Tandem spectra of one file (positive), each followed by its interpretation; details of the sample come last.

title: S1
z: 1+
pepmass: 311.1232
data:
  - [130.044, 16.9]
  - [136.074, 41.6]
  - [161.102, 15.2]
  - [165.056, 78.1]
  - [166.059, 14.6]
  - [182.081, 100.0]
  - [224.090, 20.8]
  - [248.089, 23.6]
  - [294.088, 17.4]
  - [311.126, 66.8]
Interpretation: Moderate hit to Glutamyltyrosine, NC(CCC(O)=NC(Cc1ccc(O)cc1)C(=O)O)C(=O)O; C14H18N2O6 as [M+H]+. The formula is firmer than the structure. (Organic acids and derivatives > Carboxylic acids and derivatives). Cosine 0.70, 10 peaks. Retention time: 0.8 min.
Assigned peaks: 136.074: C8H10NO+; 165.056: C9H9O3+; 182.081: C9H12NO3+; 248.089: C13H14NO4+ (loss of CH5NO2); 311.126: C14H19N2O6+ precursor

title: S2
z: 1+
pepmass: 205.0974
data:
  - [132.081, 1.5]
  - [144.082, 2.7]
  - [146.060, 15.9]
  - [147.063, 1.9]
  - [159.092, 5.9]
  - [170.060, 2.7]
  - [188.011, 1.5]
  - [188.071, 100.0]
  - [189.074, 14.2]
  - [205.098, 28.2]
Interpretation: [M+H]+ of Tryptophan (C11H12N2O2); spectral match. C(N)(Cc1c[nH]c2ccccc12)C(=O)O Could also be O=C(O)CNCc1c[nH]c2ccccc12. Class: Organoheterocyclic compounds / Indoles and derivatives. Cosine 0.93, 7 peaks. Retention time: 1.3 min.
Assigned peaks: 132.081: C9H10N+ (loss of C2H3NO2); 144.082: C10H10N+ (loss of CH3NO2); 146.060: C9H8NO+ (loss of C2H5NO); 159.092: C10H11N2+ (loss of CH2O2); 170.060: C11H8NO+ (loss of H2O + NH3); 188.071: C11H10NO2+ (loss of NH3); 205.098: C11H13N2O2+ precursor

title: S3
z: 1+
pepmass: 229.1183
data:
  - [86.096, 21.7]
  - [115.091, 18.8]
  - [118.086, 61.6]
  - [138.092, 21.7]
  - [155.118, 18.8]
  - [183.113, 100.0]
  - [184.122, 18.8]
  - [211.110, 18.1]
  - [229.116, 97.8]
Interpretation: Likely formula C10H16N2O4 ([M+H]+, ion C10H17N2O4+). Likely class: Carboxylic acids and derivatives. (p = 0.82). Retention time: 1.5 min.
Chance of each structure for C10H16N2O4 [M+H]+: Pyroglutamylvaline, CC(C)C(NC(=O)C1CCC(=O)N1)C(=O)O 25%; other 75%
Assigned peaks: 86.096: C5H12N+; 118.086: C5H12NO2+; 138.092: C8H12NO+ (loss of C2H5NO3); 155.118: C8H15N2O+ (loss of C2H2O3); 183.113: C9H15N2O2+ (loss of CH2O2); 211.110: C10H15N2O3+ (loss of H2O); 229.116: C10H17N2O4+ precursor

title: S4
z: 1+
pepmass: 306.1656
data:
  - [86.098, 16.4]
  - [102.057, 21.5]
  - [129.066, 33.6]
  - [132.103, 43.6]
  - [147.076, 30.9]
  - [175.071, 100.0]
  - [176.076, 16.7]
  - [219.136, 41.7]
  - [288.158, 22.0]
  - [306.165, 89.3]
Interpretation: Likely formula C12H23N3O6 ([M+H]+, ion C12H24N3O6+). Likely class: Polypeptides. (p = 0.93). Retention time: 0.9 min.
Chance of each structure for C12H23N3O6 [M+H]+: Ser-Ser-Leu, CC(C)CC(NC(=O)C(CO)NC(=O)C(N)CO)C(=O)O 30%; Ser-Ser-Ile, CCC(C)C(NC(=O)C(CO)NC(=O)C(N)CO)C(=O)O 11%; other 59%
Assigned peaks: 86.098: C5H12N+; 129.066: C5H9N2O2+; 132.103: C6H14NO2+; 147.076: C5H11N2O3+; 175.071: C6H11N2O4+; 219.136: C9H19N2O4+ (loss of C3H5NO2); 288.158: C12H22N3O5+ (loss of H2O); 306.165: C12H24N3O6+ precursor

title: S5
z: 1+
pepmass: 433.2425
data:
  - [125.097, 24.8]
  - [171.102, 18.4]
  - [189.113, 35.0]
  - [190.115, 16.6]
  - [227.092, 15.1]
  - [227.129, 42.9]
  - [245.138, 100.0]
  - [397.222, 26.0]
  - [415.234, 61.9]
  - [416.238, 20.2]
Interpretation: Tentative composition C21H37O9+. Retention time: 4.3 min.
Assigned peaks: 125.097: C8H13O+; 171.102: C9H15O3+; 189.113: C9H17O4+; 227.092: C11H15O5+; 227.129: C12H19O4+; 245.138: C12H21O5+; 397.222: C21H33O7+ (loss of 2 H2O); 415.234: C21H35O8+ (loss of H2O)

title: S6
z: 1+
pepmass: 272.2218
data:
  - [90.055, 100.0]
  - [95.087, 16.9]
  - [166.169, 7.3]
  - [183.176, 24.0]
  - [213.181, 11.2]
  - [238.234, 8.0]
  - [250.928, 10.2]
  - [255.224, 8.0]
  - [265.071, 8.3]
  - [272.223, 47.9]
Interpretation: Likely formula C15H29NO3 ([M+H]+, ion C15H30NO3+). Likely class: Carboxylic acids and derivatives. (p = 0.91). Retention time: 5.8 min.
Chance of each structure for C15H29NO3 [M+H]+: 2-(dodecanoylamino)propanoic acid, CCCCCCCCCCCC(=O)NC(C)C(=O)O 7%; N-Dodecanoyl-N-methylglycine, CCCCCCCCCCCC(=O)N(C)CC(=O)O 6%; other 87%
Assigned peaks: 90.055: C3H8NO2+; 95.087: C7H11+; 183.176: C12H23O+ (loss of C3H7NO2); 272.223: C15H30NO3+ precursor

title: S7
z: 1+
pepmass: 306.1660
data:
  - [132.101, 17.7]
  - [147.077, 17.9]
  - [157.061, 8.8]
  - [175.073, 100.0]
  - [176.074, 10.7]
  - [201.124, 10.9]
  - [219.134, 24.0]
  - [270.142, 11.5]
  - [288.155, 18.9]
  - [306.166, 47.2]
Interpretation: Likely formula C12H23N3O6 ([M+H]+, ion C12H24N3O6+). Likely class: Polypeptides. (p = 0.95). Retention time: 0.9 min.
Chance of each structure for C12H23N3O6 [M+H]+: Ser-Ser-Leu, CC(C)CC(NC(=O)C(CO)NC(=O)C(N)CO)C(=O)O 30%; Ser-Ser-Ile, CCC(C)C(NC(=O)C(CO)NC(=O)C(N)CO)C(=O)O 11%; other 59%
Assigned peaks: 132.101: C6H14NO2+; 147.077: C5H11N2O3+; 157.061: C6H9N2O3+; 175.073: C6H11N2O4+; 201.124: C9H17N2O3+; 219.134: C9H19N2O4+ (loss of C3H5NO2); 270.142: C12H20N3O4+ (loss of 2 H2O); 288.155: C12H22N3O5+ (loss of H2O); 306.166: C12H24N3O6+ precursor

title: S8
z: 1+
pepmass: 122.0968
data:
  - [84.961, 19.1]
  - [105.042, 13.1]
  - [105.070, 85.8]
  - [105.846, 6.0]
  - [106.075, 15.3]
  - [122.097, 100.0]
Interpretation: The ion is C8H12N+. (p = 1.00). Retention time: 0.9 min.
Assigned peaks: 105.070: C8H9+ (loss of NH3); 122.097: C8H12N+ precursor

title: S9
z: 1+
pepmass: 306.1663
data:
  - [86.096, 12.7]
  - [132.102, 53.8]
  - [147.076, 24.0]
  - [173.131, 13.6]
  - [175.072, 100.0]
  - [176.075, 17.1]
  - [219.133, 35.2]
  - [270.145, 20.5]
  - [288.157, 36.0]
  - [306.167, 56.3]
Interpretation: Likely formula C12H23N3O6 ([M+H]+, ion C12H24N3O6+). Likely class: Polypeptides. (p = 0.96). Retention time: 0.9 min.
Chance of each structure for C12H23N3O6 [M+H]+: Ser-Ser-Leu, CC(C)CC(NC(=O)C(CO)NC(=O)C(N)CO)C(=O)O 30%; Ser-Ser-Ile, CCC(C)C(NC(=O)C(CO)NC(=O)C(N)CO)C(=O)O 11%; other 59%
Assigned peaks: 86.096: C5H12N+; 132.102: C6H14NO2+; 147.076: C5H11N2O3+; 175.072: C6H11N2O4+; 219.133: C9H19N2O4+ (loss of C3H5NO2); 270.145: C12H20N3O4+ (loss of 2 H2O); 288.157: C12H22N3O5+ (loss of H2O); 306.167: C12H24N3O6+ precursor

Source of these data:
Organism or sample type: Homo sapiens
MS platform: maXis
Preparation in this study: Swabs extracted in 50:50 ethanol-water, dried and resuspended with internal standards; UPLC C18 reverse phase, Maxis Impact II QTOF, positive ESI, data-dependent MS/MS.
Sample: clinical group: healthy; material: skin swab, upper back; method: reverse phase C18, positive ESI, Maxis Impact II; time: Week 7
Title: Lululemon clothes study
